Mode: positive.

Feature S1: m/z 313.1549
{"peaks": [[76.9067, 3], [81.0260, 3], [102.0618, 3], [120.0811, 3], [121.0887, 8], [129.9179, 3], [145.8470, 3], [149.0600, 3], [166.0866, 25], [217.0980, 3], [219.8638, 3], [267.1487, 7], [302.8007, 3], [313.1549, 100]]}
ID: Fragment formulas: 267.1487 C17H19N2O+, 217.0980 C12H13N2O2+, 166.0866 C9H12NO2+. C18H21N2O3+; most likely C18H20N2O3 as [M+H]+. No structure assigned. Class: Carboxylic acids and derivatives. Retention time: 1.8 min.
Candidates for C18H20N2O3 [M+H]+, with the chance of each: Phe-Phe, NC(Cc1ccccc1)C(=O)NC(Cc1ccccc1)C(=O)O, p=0.19 | Cc1ccc(NC(=O)NC(Cc2ccccc2)C(=O)O)cc1C, p=0.07 | Cc1ccc(NC(=O)NC(Cc2ccccc2)C(=O)O)c(C)c1, p=0.04 | Cc1cccc(NC(=O)NC(Cc2ccccc2)C(=O)O)c1C, p=0.04 | not listed, p=0.66

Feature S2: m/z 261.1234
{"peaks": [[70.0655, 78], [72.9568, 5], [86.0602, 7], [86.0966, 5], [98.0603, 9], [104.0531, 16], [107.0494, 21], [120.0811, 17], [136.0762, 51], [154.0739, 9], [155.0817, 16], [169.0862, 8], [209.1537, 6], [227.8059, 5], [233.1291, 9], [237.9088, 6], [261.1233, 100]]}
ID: Peaks explained: 136.0762 C8H10NO+, 70.0655 C4H8N+. [M+H]+ of C14H16N2O3. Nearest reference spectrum cyclo(tyrosyl-prolyl), O=C1C(Cc2ccc(O)cc2)N=C(O)C2CCCN12; the fit is partial, so an isomer is as likely. Compound class: Organic acids and derivatives / Carboxylic acids and derivatives. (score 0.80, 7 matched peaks). Retention time: 1.5 min.

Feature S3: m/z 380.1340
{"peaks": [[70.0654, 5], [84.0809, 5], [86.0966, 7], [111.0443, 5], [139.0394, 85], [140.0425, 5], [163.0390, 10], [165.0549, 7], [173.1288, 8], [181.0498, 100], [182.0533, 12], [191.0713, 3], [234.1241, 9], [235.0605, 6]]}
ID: Peaks explained: 235.0605 C12H11O5+, 181.0498 C9H9O4+, 165.0549 C9H9O3+, 163.0390 C9H7O3+, 139.0394 C7H7O3+, 111.0443 C6H7O2+. C18H22NO8+; most likely C18H18O8 as [M+NH4]+. No structure assigned. Retention time: 2.1 min.

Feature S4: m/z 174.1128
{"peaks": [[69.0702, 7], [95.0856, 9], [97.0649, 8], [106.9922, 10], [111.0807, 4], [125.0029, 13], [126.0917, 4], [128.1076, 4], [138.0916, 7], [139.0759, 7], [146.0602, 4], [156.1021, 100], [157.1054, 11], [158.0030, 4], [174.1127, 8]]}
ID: Main product ions: 156.1021 C8H14NO2+, 139.0759 C8H11O2+, 138.0916 C8H12NO+, 97.0649 C6H9O+, 95.0856 C7H11+, 69.0702 C5H9+. C8H16NO3+; most likely C8H15NO3 as [M+H]+. No structure assigned. Retention time: 1.8 min.
Candidates for C8H15NO3 [M+H]+, with the chance of each: 8-amino-3-oxooctanoic acid, NCCCCCC(=O)CC(=O)O, p=0.10 | not listed, p=0.90

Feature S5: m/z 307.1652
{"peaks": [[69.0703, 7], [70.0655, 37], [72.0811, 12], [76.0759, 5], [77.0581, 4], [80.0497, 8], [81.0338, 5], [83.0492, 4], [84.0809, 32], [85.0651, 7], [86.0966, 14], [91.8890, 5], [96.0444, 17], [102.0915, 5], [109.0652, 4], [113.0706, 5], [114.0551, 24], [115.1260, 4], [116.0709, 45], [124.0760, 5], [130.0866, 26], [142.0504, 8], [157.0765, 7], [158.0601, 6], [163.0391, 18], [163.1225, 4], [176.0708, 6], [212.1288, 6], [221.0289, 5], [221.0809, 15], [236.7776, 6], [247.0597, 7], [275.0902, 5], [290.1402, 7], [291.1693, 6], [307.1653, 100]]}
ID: Fragment formulas: 116.0709 C5H10NO2+, 70.0655 C4H8N+. C16H23N2O4+; most likely C16H22N2O4 as [M+H]+. No structure assigned. Retention time: 2.3 min.

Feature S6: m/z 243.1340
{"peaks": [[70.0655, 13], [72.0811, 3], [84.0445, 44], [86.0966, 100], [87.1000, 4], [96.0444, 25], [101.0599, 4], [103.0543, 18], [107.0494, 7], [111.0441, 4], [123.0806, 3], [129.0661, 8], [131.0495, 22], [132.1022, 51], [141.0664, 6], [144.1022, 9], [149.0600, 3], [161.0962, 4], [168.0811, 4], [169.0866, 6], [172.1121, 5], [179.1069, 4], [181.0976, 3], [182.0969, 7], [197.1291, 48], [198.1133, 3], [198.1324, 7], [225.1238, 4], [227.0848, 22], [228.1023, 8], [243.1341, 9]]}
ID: Peaks explained: 197.1291 C10H17N2O2+, 132.1022 C6H14NO2+, 86.0966 C5H12N+, 84.0445 C4H6NO+. C11H19N2O4+; most likely C11H18N2O4 as [M+H]+. No structure assigned. Retention time: 2.3 min.
Candidates for C11H18N2O4 [M+H]+, with the chance of each: CC(C)CC1NC(=O)C(CCC(=O)O)NC1=O, p=0.08 | Pyroglutamylleucine, CC(C)CC(NC(=O)C1CCC(=O)N1)C(=O)O, p=0.04 | not listed, p=0.88

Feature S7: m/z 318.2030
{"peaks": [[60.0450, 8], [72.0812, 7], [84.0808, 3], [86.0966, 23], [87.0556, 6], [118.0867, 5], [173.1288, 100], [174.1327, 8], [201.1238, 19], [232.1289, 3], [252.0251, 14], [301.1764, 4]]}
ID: C14H28N3O5+; most likely C14H27N3O5 as [M+H]+. No structure assigned. Class: Carboxylic acids and derivatives. Retention time: 1.9 min.
Candidates for C14H27N3O5 [M+H]+, with the chance of each: Ser-Ile-Val, CCC(C)C(NC(=O)C(N)CO)C(=O)NC(C(=O)O)C(C)C, p=0.35 | Ser-Leu-Val, CC(C)CC(NC(=O)C(N)CO)C(=O)NC(C(=O)O)C(C)C, p=0.11 | not listed, p=0.54

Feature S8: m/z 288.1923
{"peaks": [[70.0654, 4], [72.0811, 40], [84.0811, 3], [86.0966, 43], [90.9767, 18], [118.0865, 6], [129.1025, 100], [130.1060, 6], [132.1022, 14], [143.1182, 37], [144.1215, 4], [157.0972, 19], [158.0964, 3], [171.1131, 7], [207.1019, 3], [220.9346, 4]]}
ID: Fragments: 143.1182 C7H15N2O+, 129.1025 C6H13N2O+, 86.0966 C5H12N+, 72.0811 C4H10N+. C13H26N3O4+; most likely C13H25N3O4 as [M+H]+. No structure assigned. Class: Carboxylic acids and derivatives. Retention time: 2.1 min.
Candidates for C13H25N3O4 [M+H]+, with the chance of each: Gly-Val-Leu, CC(C)CC(NC(=O)C(NC(=O)CN)C(C)C)C(=O)O, p=0.32 | Gly-Val-Ile, CCC(C)C(NC(=O)C(NC(=O)CN)C(C)C)C(=O)O, p=0.07 | not listed, p=0.61

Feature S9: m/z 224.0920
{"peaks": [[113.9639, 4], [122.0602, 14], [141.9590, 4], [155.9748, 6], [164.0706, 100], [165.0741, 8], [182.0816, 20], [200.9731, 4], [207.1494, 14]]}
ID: Peaks explained: 182.0816 C9H12NO3+, 164.0706 C9H10NO2+. C11H14NO4+; most likely C11H13NO4 as [M+H]+. No structure assigned. Class: Phenylpropanoic acids. Retention time: 2.4 min.
Candidates for C11H13NO4 [M+H]+, with the chance of each: 3-(3-acetamido-4-hydroxyphenyl)propanoic acid, CC(=O)Nc1cc(CCC(=O)O)ccc1O, p=0.26 | not listed, p=0.74

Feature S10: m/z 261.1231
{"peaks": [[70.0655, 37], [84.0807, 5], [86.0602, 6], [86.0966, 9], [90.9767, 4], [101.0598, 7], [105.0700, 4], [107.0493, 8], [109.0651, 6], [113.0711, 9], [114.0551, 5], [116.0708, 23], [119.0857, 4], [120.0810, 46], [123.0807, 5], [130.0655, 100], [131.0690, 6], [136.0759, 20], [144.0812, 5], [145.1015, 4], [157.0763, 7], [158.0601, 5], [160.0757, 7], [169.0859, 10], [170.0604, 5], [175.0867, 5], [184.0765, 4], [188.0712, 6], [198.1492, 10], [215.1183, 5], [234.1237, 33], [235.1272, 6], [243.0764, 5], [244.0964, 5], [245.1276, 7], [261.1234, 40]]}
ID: Assigned ions: 130.0655 C9H8N+, 120.0810 C8H10N+, 116.0708 C5H10NO2+, 70.0655 C4H8N+. Tentative composition C14H17N2O3+. Retention time: 2.3 min.

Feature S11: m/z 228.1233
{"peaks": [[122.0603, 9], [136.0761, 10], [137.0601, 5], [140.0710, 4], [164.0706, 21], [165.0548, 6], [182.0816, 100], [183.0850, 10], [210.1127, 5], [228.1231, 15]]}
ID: Fragments: 182.0816 C9H12NO3+, 164.0706 C9H10NO2+, 136.0761 C8H10NO+, 122.0603 C7H8NO+. Composition C11H18NO4+; not identified further. Retention time: 2.3 min.

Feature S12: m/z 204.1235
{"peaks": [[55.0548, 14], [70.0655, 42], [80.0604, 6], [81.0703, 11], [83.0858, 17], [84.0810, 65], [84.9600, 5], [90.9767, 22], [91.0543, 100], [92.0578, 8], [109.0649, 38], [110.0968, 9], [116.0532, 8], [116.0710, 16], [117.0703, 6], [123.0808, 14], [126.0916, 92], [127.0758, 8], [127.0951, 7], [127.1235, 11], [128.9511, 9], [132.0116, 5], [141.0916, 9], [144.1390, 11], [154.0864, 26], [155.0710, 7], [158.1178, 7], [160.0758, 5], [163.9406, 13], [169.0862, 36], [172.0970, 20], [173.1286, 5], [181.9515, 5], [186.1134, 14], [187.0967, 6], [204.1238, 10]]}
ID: Fragment formulas: 126.0916 C7H12NO+, 91.0543 C7H7+. Composition C9H18NO4+; not identified further. Retention time: 1.9 min.

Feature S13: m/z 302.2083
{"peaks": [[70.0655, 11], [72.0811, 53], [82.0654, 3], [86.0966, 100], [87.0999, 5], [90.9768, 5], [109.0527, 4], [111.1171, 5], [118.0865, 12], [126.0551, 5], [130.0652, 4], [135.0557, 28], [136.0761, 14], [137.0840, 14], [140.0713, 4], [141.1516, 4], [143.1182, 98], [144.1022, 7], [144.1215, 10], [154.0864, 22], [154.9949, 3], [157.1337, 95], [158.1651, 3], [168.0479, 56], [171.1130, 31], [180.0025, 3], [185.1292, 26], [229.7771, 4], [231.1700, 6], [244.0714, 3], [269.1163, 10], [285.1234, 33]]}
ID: Main product ions: 157.1337 C8H17N2O+, 143.1182 C7H15N2O+, 86.0966 C5H12N+. C14H28N3O4+; most likely C14H27N3O4 as [M+H]+. No structure assigned. Retention time: 2.1 min.

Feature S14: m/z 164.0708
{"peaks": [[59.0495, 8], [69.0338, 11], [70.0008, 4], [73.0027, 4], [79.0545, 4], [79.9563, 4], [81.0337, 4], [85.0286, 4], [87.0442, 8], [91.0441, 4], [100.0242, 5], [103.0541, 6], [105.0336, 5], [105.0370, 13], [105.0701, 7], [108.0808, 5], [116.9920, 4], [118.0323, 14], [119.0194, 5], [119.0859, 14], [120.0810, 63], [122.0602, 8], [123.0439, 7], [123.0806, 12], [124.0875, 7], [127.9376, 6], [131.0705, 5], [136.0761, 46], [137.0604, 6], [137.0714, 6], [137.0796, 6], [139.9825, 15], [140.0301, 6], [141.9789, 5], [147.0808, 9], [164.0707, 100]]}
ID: Fragments: 136.0761 C8H10NO+, 122.0602 C7H8NO+, 120.0810 C8H10N+, 87.0442 C4H7O2+, 69.0338 C4H5O+, 59.0495 C3H7O+. C9H10NO2+; most likely C9H9NO2 as [M+H]+. No structure assigned. Retention time: 2.4 min.
Candidates for C9H9NO2 [M+H]+, with the chance of each: 4-phenyl-1,3-oxazolidin-2-one, O=C1NC(c2ccccc2)CO1, p=0.22 | 2-methyl-5,6-dihydroisoindole-1,3-dione, CN1C(=O)C2=CCCC=C2C1=O, p=0.09 | 3-phenyl-1,3-oxazolidin-2-one, O=C1OCCN1c1ccccc1, p=0.03 | not listed, p=0.66

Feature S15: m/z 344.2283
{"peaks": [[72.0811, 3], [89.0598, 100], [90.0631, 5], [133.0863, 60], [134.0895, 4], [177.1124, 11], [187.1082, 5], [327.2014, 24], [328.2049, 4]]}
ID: Peaks explained: 133.0863 C6H13O3+, 89.0598 C4H9O2+. [M+NH4]+ of C14H30O8: heptaethylene glycol, OCCOCCOCCOCCOCCOCCOCCO. Class: Organooxygen compounds. Retention time: 2.2 min.
Candidates for C14H30O8 [M+NH4]+, with the chance of each: heptaethylene glycol, OCCOCCOCCOCCOCCOCCOCCO, p=0.96 | not listed, p=0.04

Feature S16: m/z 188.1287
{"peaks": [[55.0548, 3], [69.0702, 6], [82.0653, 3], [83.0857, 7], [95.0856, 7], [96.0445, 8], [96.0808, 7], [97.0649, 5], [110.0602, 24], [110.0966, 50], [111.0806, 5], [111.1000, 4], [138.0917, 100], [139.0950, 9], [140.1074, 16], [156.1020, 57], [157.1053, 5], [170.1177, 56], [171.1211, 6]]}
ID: Main product ions: 156.1020 C8H14NO2+, 138.0917 C8H12NO+. C9H18NO3+; most likely C9H17NO3 as [M+H]+. No structure assigned. Retention time: 2.2 min.

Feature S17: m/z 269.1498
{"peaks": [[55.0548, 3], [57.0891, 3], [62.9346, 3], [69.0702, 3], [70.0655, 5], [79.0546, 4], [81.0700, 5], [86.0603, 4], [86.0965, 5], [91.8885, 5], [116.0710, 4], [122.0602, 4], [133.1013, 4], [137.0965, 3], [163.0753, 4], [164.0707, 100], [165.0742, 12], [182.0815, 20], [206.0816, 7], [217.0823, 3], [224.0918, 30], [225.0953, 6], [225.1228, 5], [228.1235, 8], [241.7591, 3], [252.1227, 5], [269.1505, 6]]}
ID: Peaks explained: 224.0918 C11H14NO4+, 164.0707 C9H10NO2+. C13H21N2O4+; most likely C13H17NO4 as [M+NH4]+. No structure assigned. Retention time: 2.3 min.

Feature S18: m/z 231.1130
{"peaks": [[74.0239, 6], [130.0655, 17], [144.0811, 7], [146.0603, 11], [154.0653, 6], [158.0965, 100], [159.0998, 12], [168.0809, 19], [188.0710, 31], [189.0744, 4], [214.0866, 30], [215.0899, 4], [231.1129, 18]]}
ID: Neutral losses: H3N (ammonia) to 214.0866. Level 2: Tetrahydroharman-3-carboxylic acid | C13H14N2O2 | [M+H]+ | c12ccccc1c1c([nH]2)C(C)NC(C(=O)O)C1. (Harmala alkaloids). Retention time: 2.1 min.

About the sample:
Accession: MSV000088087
